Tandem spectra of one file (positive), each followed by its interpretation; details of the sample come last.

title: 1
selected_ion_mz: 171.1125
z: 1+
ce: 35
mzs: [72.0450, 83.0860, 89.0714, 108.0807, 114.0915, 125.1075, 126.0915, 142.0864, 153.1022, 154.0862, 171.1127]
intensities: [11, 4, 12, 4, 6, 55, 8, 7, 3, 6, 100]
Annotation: The ion is C8H15N2O2+. (p = 0.99). Retention 28.0 min.
Peak assignments: 72.0450 C3H6NO+ loss of C5H9NO; 83.0860 C6H11+ loss of C2H4N2O2; 89.0714 C3H9N2O+ loss of C5H6O; 108.0807 C7H10N+ loss of CH5NO2; 114.0915 C6H12NO+ loss of C2H3NO; 125.1075 C7H13N2+ loss of CH2O2; 126.0915 C7H12NO+ loss of CH3NO; 142.0864 C7H12NO2+ loss of CH3N; 153.1022 C8H13N2O+ loss of H2O; 154.0862 C8H12NO2+ loss of NH3; 171.1127 C8H15N2O2+ precursor

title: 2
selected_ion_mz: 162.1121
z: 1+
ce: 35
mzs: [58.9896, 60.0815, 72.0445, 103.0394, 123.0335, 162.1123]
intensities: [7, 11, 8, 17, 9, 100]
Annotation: The ion is C7H16NO3+. (p = 1.00). Retention 27.8 min.
Peak assignments: 60.0815 C3H10N+; 72.0445 C3H6NO+ loss of C4H10O2; 103.0394 C4H7O3+ loss of C3H9N; 162.1123 C7H16NO3+ precursor

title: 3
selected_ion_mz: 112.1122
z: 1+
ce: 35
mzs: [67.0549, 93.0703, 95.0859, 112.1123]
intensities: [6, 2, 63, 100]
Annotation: The ion is C7H14N+. (p = 1.00). Retention 28.0 min.
Peak assignments: 67.0549 C5H7+ loss of C2H7N; 95.0859 C7H11+ loss of NH3; 112.1123 C7H14N+ precursor

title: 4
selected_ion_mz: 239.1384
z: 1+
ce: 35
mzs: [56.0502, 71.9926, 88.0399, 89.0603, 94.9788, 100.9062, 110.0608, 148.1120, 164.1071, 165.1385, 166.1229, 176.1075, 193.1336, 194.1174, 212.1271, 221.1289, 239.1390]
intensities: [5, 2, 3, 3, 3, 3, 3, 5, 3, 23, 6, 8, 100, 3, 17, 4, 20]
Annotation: The ion is C12H19N2O3+. (p = 0.98). Retention 27.8 min.
Peak assignments: 56.0502 C3H6N+; 148.1120 C10H14N+ loss of C2H5NO3; 165.1385 C10H17N2+ loss of C2H2O3; 166.1229 C10H16NO+ loss of C2H3NO2; 176.1075 C11H14NO+ loss of CH5NO2; 193.1336 C11H17N2O+ loss of CH2O2; 212.1271 C11H18NO3+ loss of HCN; 239.1390 C12H19N2O3+ precursor
Chance of each structure for C12H18N2O3 [M+H]+: O=C(O)C1C2CNCC(C2)C2CCCC(=O)N21 (0.04); 2-amino-6-(2-formyl-5-methylpyrrol-1-yl)hexanoic acid, Cc1ccc(C=O)n1CCCCC(N)C(=O)O (in silico) (0.04); O=C(O)C1CC2(CN1)CC1(CCCC1)NC2=O (0.03); something else (0.89)

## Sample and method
Species: Mus musculus
Instrument: Thermo Q Exactive Orbitrap
Method: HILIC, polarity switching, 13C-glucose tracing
Genotype: wild type
Material: placenta
Sample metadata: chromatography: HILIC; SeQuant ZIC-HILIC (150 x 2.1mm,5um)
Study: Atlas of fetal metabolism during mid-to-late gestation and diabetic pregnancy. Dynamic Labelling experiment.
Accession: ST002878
